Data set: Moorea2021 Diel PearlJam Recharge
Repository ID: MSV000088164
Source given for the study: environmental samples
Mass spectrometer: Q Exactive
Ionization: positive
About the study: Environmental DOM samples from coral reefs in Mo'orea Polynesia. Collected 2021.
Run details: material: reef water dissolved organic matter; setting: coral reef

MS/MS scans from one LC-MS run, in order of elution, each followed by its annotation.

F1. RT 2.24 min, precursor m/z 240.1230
{"msms": [[95.0492, 33, "C6H7O+"], [111.0442, 26, "C6H7O2+"], [112.0758, 100, "C6H10NO+"], [113.0597, 18, "C6H9O2+"], [128.0707, 19, "C6H10NO2+"], [140.0707, 27, "C7H10NO2+"], [194.1175, 26, "C11H16NO2+ (CH2O2 lost)"], [212.1283, 31, "C11H18NO3+ (CO lost)"], [222.1127, 53, "C12H16NO3+ (H2O lost)"], [240.1225, 89, "precursor"]]}
Call: Composition C12H18NO4+; not identified further. Estimated probability 1.00.

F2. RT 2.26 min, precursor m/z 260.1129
{"msms": [[114.0914, 16, "C6H12NO+"], [115.0947, 11], [122.0602, 13, "C7H8NO+"], [126.0551, 54, "C6H8NO2+"], [138.0551, 15, "C7H8NO2+"], [168.0657, 100, "C8H10NO3+ (C3H8O3 lost)"], [180.0657, 17, "C9H10NO3+ (C2H8O3 lost)"], [186.0763, 13, "C8H12NO4+ (C3H6O2 lost)"], [218.1024, 16, "C9H16NO5+ (C2H2O lost)"], [243.1604, 13]]}
Call: Composition C11H18NO6+; not identified further. Estimated probability 0.99.

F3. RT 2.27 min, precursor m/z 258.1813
{"msms": [[96.0808, 10, "C6H10N+"], [100.0757, 7, "C5H10NO+"], [114.0914, 100, "C6H12NO+"], [128.0706, 17, "C6H10NO2+"], [131.1179, 8, "C6H15N2O+"], [206.1176, 9], [224.1283, 13], [241.1264, 34], [241.1544, 39, "C12H21N2O3+ (NH3 lost)"], [258.1811, 18, "precursor"]]}
Call: Likely formula C12H23N3O3 ([M+H]+, ion C12H24N3O3+). Likely class: Fatty Acyls. Estimated probability 0.95.
Structure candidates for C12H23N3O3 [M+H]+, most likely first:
- NC(=O)CCCCCNC(=O)CCCCC(N)=O (in silico), p=0.18
- not listed, p=0.82

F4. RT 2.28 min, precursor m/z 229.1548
{"msms": [[84.0810, 53, "C5H10N+"], [85.0649, 76, "C5H9O+"], [100.0757, 21, "C5H10NO+"], [102.0914, 7, "C5H12NO+"], [111.0441, 6, "C6H7O2+"], [128.0706, 15, "C6H10NO2+"], [184.1333, 23, "C10H18NO2+ (CH3NO lost)"], [194.1175, 7, "C11H16NO2+ (H2O + NH3 lost)"], [212.1282, 100, "C11H18NO3+ (NH3 lost)"], [229.1548, 9, "precursor"]]}
Call: Composition C11H21N2O3+; not identified further. Estimated probability 1.00.

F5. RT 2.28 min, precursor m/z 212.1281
{"msms": [[84.0809, 42, "C5H10N+"], [85.0649, 100, "C5H9O+"], [100.0757, 32, "C5H10NO+"], [102.0912, 3], [111.0440, 2], [128.0706, 4], [152.1071, 3], [184.1333, 30, "C10H18NO2+ (CO lost)"], [194.1174, 9, "C11H16NO2+ (H2O lost)"], [212.1272, 24, "precursor"]]}
Call: Composition C11H18NO3+; not identified further. Estimated probability 1.00.

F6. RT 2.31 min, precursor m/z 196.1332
{"msms": [[100.0758, 21, "C5H10NO+ (C6H8O lost)"], [111.0443, 25, "C6H7O2+ (C5H11N lost)"], [112.0760, 17, "C6H10NO+ (C5H8O lost)"], [128.0706, 16, "C6H10NO2+ (C5H8 lost)"], [149.9616, 15], [150.0916, 30, "C9H12NO+ (C2H6O lost)"], [168.1384, 90, "C10H18NO+ (CO lost)"], [178.0865, 56], [178.1225, 28, "C11H16NO+ (H2O lost)"], [196.1329, 100, "precursor"]]}
Call: Composition C11H18NO2+; not identified further. Possibly formed in the source. Estimated probability 0.99.

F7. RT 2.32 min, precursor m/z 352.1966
{"msms": [[83.0494, 11, "C5H7O+"], [85.0286, 32, "C4H5O2+"], [97.0648, 26, "C6H9O+"], [111.0443, 9, "C6H7O2+"], [125.0598, 11, "C7H9O2+"], [143.0704, 27, "C7H11O3+"], [173.0810, 9, "C8H13O4+"], [174.1126, 100, "C8H16NO3+"], [192.1230, 9, "C8H18NO4+"], [334.1861, 16, "C15H28NO7+ (H2O lost)"]]}
Call: Tentative composition C15H30NO8+. Estimated probability 0.90.

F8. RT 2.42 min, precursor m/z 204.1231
{"msms": [[81.0701, 29, "C6H9+"], [99.0805, 19, "C6H11O+"], [109.0649, 29, "C7H9O+ (C2H9NO3 lost)"], [126.0914, 32], [127.0754, 26, "C7H11O2+ (C2H7NO2 lost)"], [141.0910, 100, "C8H13O2+ (CH5NO2 lost)"], [154.0863, 28, "C8H12NO2+ (CH6O2 lost)"], [169.0860, 85, "C9H13O3+ (H2O + NH3 lost)"], [187.0966, 38, "C9H15O4+ (NH3 lost)"], [204.1228, 15, "precursor"]]}
Call: Composition C9H18NO4+; not identified further. Estimated probability 1.00.

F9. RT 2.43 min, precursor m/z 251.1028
{"msms": [[88.0394, 21, "C3H6NO2+"], [138.0547, 2], [146.0601, 100, "C9H8NO+"], [168.1022, 1], [215.0817, 4, "C12H11N2O2+ (2 H2O lost)"], [216.0665, 2], [233.0935, 4], [233.1297, 5], [234.1125, 2], [251.1033, 17, "precursor"]]}
Call: Likely formula C12H14N2O4 ([M+H]+, ion C12H15N2O4+). Estimated probability 0.80.
Structure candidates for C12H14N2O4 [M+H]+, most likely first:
- COC(=O)C(N)CC1(O)C(=O)Nc2ccccc21 (in silico), p=0.10
- not listed, p=0.90

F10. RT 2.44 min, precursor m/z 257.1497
{"msms": [[98.0965, 7, "C6H12N+"], [114.0914, 26, "C6H12NO+"], [115.0615, 29], [126.0914, 100, "C7H12NO+"], [144.0881, 10], [155.1181, 3], [169.0973, 11, "C8H13N2O2+ (C4H8O2 lost)"], [186.1238, 8], [198.1239, 9], [240.1230, 13, "C12H18NO4+ (NH3 lost)"]]}
Call: Tentative composition C12H21N2O4+. Estimated probability 0.80.

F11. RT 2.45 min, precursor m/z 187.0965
{"msms": [[81.0701, 59, "C6H9+"], [95.0856, 33, "C7H11+ (C2H4O4 lost)"], [99.0805, 52, "C6H11O+ (C3H4O3 lost)"], [109.0649, 39, "C7H9O+ (C2H6O3 lost)"], [114.0914, 39], [123.0805, 35, "C8H11O+ (CH2O2 + H2O lost)"], [127.0754, 37, "C7H11O2+ (C2H4O2 lost)"], [141.0910, 100, "C8H13O2+ (CH2O2 lost)"], [151.0755, 21, "C9H11O2+ (2 H2O lost)"], [169.0861, 42, "C9H13O3+ (H2O lost)"]]}
Call: Likely formula C9H14O4 ([M+H]+, ion C9H15O4+). Estimated probability 0.94.

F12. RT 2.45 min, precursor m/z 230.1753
{"msms": [[85.0650, 9, "C5H9O+"], [86.0966, 100, "C5H12N+"], [109.0648, 2], [128.0707, 5, "C6H10NO2+"], [129.0742, 5], [130.1227, 7, "C7H16NO+"], [146.1178, 21, "C7H16NO2+ (C5H8O lost)"], [212.0918, 3], [213.1303, 4], [230.1747, 70, "precursor"]]}
Call: Composition C12H24NO3+; not identified further. Estimated probability 0.99.
